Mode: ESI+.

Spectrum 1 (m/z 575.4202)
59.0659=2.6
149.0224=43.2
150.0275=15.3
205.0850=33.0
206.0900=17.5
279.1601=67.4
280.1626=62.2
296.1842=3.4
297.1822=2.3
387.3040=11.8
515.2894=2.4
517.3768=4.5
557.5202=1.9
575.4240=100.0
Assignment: Not annotated. RT = 190 s

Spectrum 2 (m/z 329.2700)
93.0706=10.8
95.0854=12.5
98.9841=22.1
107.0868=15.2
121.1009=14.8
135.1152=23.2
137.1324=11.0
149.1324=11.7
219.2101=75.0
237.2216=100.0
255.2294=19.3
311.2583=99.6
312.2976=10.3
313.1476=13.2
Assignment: The precursor loses H2O (water) to 311.2583. Tentative: MG 16:1 (C19H36O4, [M+H]+). Double-bond position and branching are not determined. (monoacylglycerol). RT = 118 s

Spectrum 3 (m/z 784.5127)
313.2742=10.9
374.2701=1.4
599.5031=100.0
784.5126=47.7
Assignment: Ion formula C42H75NO10P+; adduct and structure open. Class: Glycerophospholipids. (p = 1.00). RT = 319 s

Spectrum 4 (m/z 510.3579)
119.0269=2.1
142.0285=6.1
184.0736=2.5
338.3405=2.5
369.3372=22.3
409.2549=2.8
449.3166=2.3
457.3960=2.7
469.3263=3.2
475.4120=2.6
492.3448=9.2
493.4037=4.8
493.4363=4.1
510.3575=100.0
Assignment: The ion is best explained as C25H53NO7P+. RT = 205 s

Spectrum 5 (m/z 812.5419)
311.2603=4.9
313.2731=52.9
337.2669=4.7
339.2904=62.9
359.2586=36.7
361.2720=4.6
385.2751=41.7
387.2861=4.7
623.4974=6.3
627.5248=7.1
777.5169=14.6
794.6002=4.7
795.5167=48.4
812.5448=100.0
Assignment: Ion formula C44H79NO10P+; adduct and structure open. Class: Glycerophospholipids. (p = 0.99). RT = 295 s

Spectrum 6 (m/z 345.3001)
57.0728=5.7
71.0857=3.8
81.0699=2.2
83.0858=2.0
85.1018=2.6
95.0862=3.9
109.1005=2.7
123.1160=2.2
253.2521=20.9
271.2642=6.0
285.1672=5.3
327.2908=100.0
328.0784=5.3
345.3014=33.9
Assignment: Fragment formulas: 327.2908 C20H39O3+, 271.2642 C17H35O2+, 253.2521 C17H33O+. Ion formula C20H41O4+; adduct and structure open. Class: Glycerolipids. (p = 1.00). RT = 186 s

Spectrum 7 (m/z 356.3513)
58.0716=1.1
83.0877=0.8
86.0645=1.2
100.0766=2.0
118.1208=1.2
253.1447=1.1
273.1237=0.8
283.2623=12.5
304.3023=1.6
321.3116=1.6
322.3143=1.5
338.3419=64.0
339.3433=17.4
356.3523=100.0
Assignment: Peaks explained: 338.3419 C22H44NO+, 283.2623 C18H35O2+. Ion formula C22H46NO2+; adduct and structure open. (p = 0.99). RT = 285 s.
Possible structures for C22H45NO2 [M+H]+ (probability): 10% 2-(diethylamino)ethyl hexadecanoate, CCCCCCCCCCCCCCCC(=O)OCCN(CC)CC; 90% not listed

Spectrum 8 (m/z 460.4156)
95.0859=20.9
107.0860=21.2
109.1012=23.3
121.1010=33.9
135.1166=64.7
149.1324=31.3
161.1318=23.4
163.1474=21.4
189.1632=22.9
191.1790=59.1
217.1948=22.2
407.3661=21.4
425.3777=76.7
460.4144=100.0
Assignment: Ion C30H54NO2+, likely [M+NH4]+ of C30H50O2; structure open. Class: Prenol lipids. (p = 0.97). RT = 277 s.
Possible structures for C30H50O2 [M+NH4]+ (probability): 21% diepoxysqualene, CC(=CCCC=C(C)CCC=C(C)CCC1OC1(C)C)CCC=C(C)CCC1OC1(C)C; 4% CC(=CCCC=C(C)CCC1OC1(C)C)CCC=C(C)CCC=C(C)CCC1OC1(C)C; 3% Lup-20(29)-ene-2alpha,3beta-diol, C=C(C)C1CCC2(C)CCC3(C)C(CCC4C5(C)CC(O)C(O)C(C)(C)C5CCC43C)C12; 72% not listed

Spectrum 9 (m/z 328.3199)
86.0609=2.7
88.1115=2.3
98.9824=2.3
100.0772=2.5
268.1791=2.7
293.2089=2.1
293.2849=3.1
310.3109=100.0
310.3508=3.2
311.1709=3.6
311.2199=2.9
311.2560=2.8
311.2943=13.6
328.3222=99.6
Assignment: Ion formula C20H42NO2+; adduct and structure open. (p = 1.00). RT = 227 s

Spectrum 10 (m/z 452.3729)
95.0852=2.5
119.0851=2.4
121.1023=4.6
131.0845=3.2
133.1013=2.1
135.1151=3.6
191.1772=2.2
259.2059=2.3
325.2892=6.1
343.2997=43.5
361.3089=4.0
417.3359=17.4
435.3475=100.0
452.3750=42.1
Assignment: Lipid MG 24:4 (C27H46O4, [M+NH4]+); chains and positions are not fixed. (p = 0.91). RT = 214 s

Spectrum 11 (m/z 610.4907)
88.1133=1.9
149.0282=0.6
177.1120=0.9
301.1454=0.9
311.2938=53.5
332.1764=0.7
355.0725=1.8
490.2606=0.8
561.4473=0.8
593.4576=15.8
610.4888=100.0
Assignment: Ion C32H68NO9+, likely [M+NH4]+ of C32H64O9; structure open. (p = 0.98). RT = 221 s.
Possible structures for C32H64O9 [M+NH4]+ (probability): 45% CCCCCCCCCCCCCCCCCC(=O)OCCOCCOCCOCCOCCOCCOCCO; 55% not listed

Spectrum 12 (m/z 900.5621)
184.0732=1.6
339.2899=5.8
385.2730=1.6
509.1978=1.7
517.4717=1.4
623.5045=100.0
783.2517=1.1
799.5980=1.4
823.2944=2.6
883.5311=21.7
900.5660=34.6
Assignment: phosphatidylinositol; PI 38:6; C47H79O13P; [M+NH4]+. Only the total of carbons and double bonds is known. RT = 305 s

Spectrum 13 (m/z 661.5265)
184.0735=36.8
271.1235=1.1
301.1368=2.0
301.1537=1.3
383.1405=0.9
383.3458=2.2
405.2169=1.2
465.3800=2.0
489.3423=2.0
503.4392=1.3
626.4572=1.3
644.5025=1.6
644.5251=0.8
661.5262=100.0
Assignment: Fragments are those of a sphingomyelin. Mass fits SM 31:1;O2, C36H73N2O6P, as [M+H]+. RT = 279 s

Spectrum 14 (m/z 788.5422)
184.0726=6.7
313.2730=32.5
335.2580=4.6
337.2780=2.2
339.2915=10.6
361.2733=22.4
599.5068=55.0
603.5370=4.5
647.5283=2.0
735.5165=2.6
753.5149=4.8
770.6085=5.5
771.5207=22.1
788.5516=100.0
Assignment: Lipid: PG 36:4 (C42H75O10P, [M+NH4]+). RT = 306 s

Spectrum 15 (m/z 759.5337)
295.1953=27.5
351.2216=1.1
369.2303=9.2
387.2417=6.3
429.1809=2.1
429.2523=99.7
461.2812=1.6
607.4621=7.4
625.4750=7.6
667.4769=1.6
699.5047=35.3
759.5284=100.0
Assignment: Unassigned. RT = 155 s

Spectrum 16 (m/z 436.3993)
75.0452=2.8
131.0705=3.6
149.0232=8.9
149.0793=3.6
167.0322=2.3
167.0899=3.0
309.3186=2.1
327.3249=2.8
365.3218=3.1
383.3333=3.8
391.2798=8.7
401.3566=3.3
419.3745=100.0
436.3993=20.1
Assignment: Ion C24H54NO5+, likely [M+NH4]+ of C24H50O5; structure open. Class: Glycerolipids. (p = 0.97). RT = 237 s.
Possible structures for C24H50O5 [M+NH4]+ (probability): 27% CC(C)CCCCCCCCCCCCCCCOCC(O)COCC(O)CO; 26% 3-(2-hydroxy-3-octadecoxypropoxy)propane-1,2-diol, CCCCCCCCCCCCCCCCCCOCC(O)COCC(O)CO; 5% CCCCCCC(C)CCCCCCCCCCOCC(O)COCC(O)CO; 4% CC(C)CCCCCCCCCCCCCCCOC(CO)COCC(O)CO; 3% 2-[2-[2-(2-hexadecoxyethoxy)ethoxy]ethoxy]ethanol, CCCCCCCCCCCCCCCCOCCOCCOCCOCCO; 35% not listed

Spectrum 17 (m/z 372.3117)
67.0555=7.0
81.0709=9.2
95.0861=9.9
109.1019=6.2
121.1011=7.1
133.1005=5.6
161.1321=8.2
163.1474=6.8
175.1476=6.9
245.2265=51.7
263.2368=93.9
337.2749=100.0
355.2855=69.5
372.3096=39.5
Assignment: Lipid MG 18:2 (C21H38O4, [M+NH4]+); chains and positions are not fixed. (p = 0.96). RT = 131 s

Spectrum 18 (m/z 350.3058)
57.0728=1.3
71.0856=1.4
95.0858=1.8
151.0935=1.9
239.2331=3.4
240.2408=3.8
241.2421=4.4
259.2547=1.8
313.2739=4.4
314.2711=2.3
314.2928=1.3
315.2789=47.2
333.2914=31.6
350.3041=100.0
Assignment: Unknown. RT = 151 s

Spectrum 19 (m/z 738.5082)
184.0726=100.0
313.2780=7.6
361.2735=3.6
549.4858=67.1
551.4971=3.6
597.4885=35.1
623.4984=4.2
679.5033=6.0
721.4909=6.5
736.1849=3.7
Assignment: Ion formula C41H73NO8P+; adduct and structure open. (p = 0.97). RT = 314 s

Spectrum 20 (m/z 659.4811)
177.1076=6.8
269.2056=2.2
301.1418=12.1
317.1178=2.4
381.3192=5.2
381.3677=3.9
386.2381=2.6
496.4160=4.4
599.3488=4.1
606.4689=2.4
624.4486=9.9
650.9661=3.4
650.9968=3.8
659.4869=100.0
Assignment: Unassigned. RT = 210 s

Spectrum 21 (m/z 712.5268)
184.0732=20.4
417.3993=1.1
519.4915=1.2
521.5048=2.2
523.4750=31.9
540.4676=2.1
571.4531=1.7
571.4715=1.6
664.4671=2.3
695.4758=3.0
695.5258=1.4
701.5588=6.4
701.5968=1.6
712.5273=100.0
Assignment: Fragment formulas: 664.4671 C38H67NO6P+, 184.0732 C5H15NO4P+. [M+H]+ of PC O-32:4, C40H74NO7P (rule-based lipid annotation). RT = 311 s

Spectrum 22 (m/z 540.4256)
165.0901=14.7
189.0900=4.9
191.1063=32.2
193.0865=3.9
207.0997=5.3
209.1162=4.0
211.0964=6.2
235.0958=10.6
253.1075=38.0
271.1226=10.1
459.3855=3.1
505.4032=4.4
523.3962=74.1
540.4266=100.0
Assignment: Best ion formula, uncertain: C31H58NO6+. (p = 0.69). RT = 196 s

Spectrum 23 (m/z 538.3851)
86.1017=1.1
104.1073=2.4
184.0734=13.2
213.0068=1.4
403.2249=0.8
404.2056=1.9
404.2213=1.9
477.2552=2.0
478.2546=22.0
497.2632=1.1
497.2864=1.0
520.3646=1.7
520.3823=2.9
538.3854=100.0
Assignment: [M+H]+ of LPC 19:0, C27H56NO7P (rule-based lipid annotation). RT = 163 s

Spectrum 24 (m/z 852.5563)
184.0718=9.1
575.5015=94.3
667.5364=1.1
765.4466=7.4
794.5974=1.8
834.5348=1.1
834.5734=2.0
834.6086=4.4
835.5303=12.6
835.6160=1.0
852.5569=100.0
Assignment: phosphatidylinositol; PI 34:2; C43H79O13P; [M+NH4]+. RT = 315 s

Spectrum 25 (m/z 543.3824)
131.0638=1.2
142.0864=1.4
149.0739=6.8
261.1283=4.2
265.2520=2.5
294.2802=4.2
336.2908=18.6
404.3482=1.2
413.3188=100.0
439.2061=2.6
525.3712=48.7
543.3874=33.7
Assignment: Ion C29H55N2O5S+, likely [M+H]+ of C29H54N2O5S; structure open. (p = 0.95). RT = 197 s.
Possible structures for C29H54N2O5S [M+H]+ (probability): 17% CCCCCCCCC=CCCCCCCCC(=O)SCCNC(=O)CCNC(=O)C(O)C(C)(C)CO (in silico); 83% not listed

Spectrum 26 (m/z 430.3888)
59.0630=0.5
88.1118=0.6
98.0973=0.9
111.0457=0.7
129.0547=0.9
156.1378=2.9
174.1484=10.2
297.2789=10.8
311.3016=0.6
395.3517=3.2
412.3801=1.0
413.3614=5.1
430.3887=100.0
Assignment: Ion formula C25H52NO4+; adduct and structure open. Class: Fatty Acyls. (p = 1.00). RT = 253 s

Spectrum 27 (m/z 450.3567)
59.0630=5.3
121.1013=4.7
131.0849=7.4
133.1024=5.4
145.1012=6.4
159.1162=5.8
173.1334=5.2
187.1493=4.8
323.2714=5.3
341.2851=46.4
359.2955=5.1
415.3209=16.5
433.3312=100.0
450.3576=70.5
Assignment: Peaks explained: 433.3312 C27H45O4+, 415.3209 C27H43O3+, 341.2851 C24H37O+, 131.0849 C10H11+. Ion formula C27H48NO4+; adduct and structure open. (p = 1.00). RT = 182 s

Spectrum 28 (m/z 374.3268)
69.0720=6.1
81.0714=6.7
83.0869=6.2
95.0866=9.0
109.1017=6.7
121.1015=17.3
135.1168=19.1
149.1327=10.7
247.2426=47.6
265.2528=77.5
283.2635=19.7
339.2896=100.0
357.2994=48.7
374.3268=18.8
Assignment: Ion formula C21H44NO4+; adduct and structure open. Class: Glycerolipids. (p = 1.00). RT = 163 s

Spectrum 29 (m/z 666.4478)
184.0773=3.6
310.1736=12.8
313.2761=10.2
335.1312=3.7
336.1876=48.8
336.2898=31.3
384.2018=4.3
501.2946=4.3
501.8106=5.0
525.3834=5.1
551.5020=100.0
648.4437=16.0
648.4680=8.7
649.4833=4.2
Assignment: Unassigned. RT = 152 s

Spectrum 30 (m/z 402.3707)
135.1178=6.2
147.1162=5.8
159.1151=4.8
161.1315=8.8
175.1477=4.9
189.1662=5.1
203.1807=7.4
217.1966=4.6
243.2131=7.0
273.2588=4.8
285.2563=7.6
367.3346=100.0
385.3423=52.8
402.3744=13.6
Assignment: Ion formula C27H48NO+; adduct and structure open. Class: Steroids and steroid derivatives. (p = 1.00). RT = 316 s

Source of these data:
Species: Mus musculus
Study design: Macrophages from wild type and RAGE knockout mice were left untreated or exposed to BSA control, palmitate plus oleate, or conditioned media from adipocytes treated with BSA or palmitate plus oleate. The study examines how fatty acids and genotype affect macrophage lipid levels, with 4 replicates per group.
Sample: method: QTOF positive mode; treatment: palmitate + oleate; genotype: RAGE knockout; material: macrophages
Data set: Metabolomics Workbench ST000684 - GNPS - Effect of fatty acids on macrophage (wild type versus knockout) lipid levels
